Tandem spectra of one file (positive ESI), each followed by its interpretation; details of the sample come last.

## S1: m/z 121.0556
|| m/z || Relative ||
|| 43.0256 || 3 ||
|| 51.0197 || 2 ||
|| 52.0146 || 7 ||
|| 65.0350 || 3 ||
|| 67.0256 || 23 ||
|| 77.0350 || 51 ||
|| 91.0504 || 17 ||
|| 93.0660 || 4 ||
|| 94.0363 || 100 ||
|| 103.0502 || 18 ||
No confident match or formula. RT = 30.3 min

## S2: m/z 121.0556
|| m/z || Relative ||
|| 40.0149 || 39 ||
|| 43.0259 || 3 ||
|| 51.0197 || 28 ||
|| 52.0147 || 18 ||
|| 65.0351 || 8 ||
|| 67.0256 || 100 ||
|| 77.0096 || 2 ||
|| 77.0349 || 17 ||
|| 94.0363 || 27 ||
No confident match or formula. RT = 30.3 min

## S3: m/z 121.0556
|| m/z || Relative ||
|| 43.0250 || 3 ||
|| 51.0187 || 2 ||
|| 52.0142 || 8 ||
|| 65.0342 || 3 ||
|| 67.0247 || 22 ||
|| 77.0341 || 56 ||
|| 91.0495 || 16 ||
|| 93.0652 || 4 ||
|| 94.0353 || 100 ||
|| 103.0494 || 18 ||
Unknown. RT = 30.4 min

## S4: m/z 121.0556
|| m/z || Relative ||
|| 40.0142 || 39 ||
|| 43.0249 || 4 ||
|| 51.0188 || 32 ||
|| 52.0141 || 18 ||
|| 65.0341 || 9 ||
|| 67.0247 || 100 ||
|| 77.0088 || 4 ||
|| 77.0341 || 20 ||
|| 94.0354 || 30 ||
No annotation. RT = 30.4 min

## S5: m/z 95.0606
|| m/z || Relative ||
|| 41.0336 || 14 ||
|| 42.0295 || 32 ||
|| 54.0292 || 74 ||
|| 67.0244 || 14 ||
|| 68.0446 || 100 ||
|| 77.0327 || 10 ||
No annotation. RT = 30.6 min

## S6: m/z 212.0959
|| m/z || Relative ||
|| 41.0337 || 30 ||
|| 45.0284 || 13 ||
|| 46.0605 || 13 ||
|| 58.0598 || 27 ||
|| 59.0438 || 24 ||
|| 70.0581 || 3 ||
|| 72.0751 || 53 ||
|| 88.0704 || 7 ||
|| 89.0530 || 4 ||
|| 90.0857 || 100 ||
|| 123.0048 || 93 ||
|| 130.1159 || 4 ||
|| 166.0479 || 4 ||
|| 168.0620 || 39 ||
Unknown. RT = 30.6 min

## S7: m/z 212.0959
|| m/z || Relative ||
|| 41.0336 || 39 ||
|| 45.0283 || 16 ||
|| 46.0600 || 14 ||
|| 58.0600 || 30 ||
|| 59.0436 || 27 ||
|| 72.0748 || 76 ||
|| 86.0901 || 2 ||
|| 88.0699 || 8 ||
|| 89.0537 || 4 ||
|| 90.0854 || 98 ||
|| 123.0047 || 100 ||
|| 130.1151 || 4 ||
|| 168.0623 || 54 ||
No annotation. RT = 30.7 min

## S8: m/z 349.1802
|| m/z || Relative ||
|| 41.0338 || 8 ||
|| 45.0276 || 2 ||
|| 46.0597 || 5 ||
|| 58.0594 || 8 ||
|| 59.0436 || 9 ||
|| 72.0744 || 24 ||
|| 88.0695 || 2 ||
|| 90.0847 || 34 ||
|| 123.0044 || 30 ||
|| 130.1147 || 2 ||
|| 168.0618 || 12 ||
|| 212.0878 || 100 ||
Not annotated. RT = 30.7 min

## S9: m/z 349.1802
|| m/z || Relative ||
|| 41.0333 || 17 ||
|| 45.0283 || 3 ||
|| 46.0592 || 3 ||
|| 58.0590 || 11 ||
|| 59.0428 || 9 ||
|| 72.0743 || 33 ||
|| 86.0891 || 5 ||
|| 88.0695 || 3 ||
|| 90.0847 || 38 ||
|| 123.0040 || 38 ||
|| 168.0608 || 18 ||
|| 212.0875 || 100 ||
Not annotated. RT = 30.8 min

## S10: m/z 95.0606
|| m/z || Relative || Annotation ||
|| 41.0197 || 4 ||  ||
|| 41.0387 || 6 || C3H5+ ||
|| 42.0335 || 100 || C2H4N+ ||
|| 42.0575 || 2 ||  ||
|| 51.0222 || 6 || C4H3+ ||
|| 54.0337 || 53 || C3H4N+ ||
|| 55.0422 || 20 ||  ||
|| 65.0373 || 3 ||  ||
|| 68.0496 || 59 || C4H6N+ ||
|| 77.0379 || 21 ||  ||
|| 95.0603 || 79 || C5H7N2+ precursor ||
Composition C5H7N2+; not identified further. Estimated probability 1.00. RT = 30.9 min

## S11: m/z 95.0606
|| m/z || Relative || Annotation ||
|| 41.0373 || 13 ||  ||
|| 42.0333 || 100 || C2H4N+ ||
|| 50.0152 || 5 ||  ||
|| 51.0224 || 27 || C4H3+ ||
|| 54.0047 || 6 ||  ||
|| 54.0331 || 7 || C3H4N+ ||
|| 65.0324 || 2 ||  ||
|| 66.0317 || 4 ||  ||
|| 67.0289 || 2 ||  ||
|| 77.0359 || 5 ||  ||
C5H7N2+; most likely C5H6N2 as [M+H]+. No structure assigned. Estimated probability 0.95. RT = 30.9 min.
Structure candidates for C5H6N2 [M+H]+, most likely first: 2-methylpyrazine, Cc1cnccn1 (0.18) | Glutaronitrile, N#CCCCC#N (0.08) | 2-methylpyrimidine, Cc1ncccn1 (0.05) | not listed (0.69)

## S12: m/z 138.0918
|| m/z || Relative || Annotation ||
|| 55.0178 || 2 ||  ||
|| 77.0386 || 71 || C6H5+ phenyl ||
|| 91.0542 || 50 || C7H7+ benzyl/tropylium ||
|| 93.0697 || 51 || C7H9+ ||
|| 103.0540 || 72 || C8H7+ ||
|| 121.0648 || 100 || C8H9O+ ||
[M+H]+ of Tyramine (C8H11NO); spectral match. NCCc1ccc(O)cc1 Stereochemistry is not determined. (Benzene and substituted derivatives). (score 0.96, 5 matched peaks). RT = 30.9 min

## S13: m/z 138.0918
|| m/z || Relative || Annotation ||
|| 41.0384 || 3 ||  ||
|| 51.0227 || 43 || C4H3+ ||
|| 53.0377 || 2 ||  ||
|| 65.0386 || 16 || C5H5+ ||
|| 77.0386 || 100 || C6H5+ ||
|| 78.0462 || 3 ||  ||
|| 91.0542 || 15 || C7H7+ ||
|| 94.0411 || 4 ||  ||
|| 102.0459 || 2 ||  ||
|| 103.0540 || 4 || C8H7+ ||
Composition C8H12NO+; not identified further. Likely class: Benzene and substituted derivatives. Estimated probability 1.00. RT = 30.9 min

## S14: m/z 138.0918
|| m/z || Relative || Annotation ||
|| 77.0385 || 78 || C6H5+ phenyl ||
|| 91.0541 || 52 || C7H7+ benzyl/tropylium ||
|| 93.0697 || 52 || C7H9+ ||
|| 103.0541 || 76 || C8H7+ ||
|| 121.0648 || 100 || C8H9O+ ||
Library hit: Tyramine; C8H11NO; [M+H]+; c1cc(O)ccc1CCN. Stereochemistry is not determined. Belongs to Benzene and substituted derivatives. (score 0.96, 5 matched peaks). RT = 31.0 min

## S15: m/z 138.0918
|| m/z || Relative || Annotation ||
|| 41.0383 || 2 ||  ||
|| 51.0227 || 42 || C4H3+ ||
|| 53.0380 || 2 ||  ||
|| 65.0386 || 12 || C5H5+ ||
|| 77.0385 || 100 || C6H5+ ||
|| 78.0464 || 3 ||  ||
|| 91.0539 || 15 || C7H7+ ||
|| 94.0413 || 4 ||  ||
|| 102.0462 || 2 ||  ||
|| 103.0540 || 4 ||  ||
Composition C8H12NO+; not identified further. Likely class: Benzene and substituted derivatives. Estimated probability 1.00. RT = 31.0 min

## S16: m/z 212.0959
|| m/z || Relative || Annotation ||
|| 41.0383 || 13 || C3H5+ ||
|| 45.0330 || 5 || C2H5O+ ||
|| 46.0651 || 5 || C2H8N+ ||
|| 58.0649 || 10 || C3H8N+ ||
|| 59.0487 || 11 || C3H7O+ ||
|| 72.0807 || 30 || C4H10N+ ||
|| 88.0755 || 5 || C4H10NO+ ||
|| 90.0913 || 48 || C4H12NO+ ||
|| 123.0108 || 42 || C3H7O3S+ ||
|| 130.1219 || 2 ||  ||
|| 166.0532 || 1 ||  ||
|| 168.0690 || 18 || C5H14NO3S+ ||
|| 212.0952 || 100 || C7H18NO4S+ precursor ||
Composition C7H18NO4S+; not identified further. Likely class: Organic sulfonic acids and derivatives. Estimated probability 1.00. RT = 31.0 min

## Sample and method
Source: Mus musculus
Mass spectrometer: Agilent 6545 series quadrupole
Sample metadata: mouse group: A; strain: C57BL/6; material: feces; time: day 9
Dataset: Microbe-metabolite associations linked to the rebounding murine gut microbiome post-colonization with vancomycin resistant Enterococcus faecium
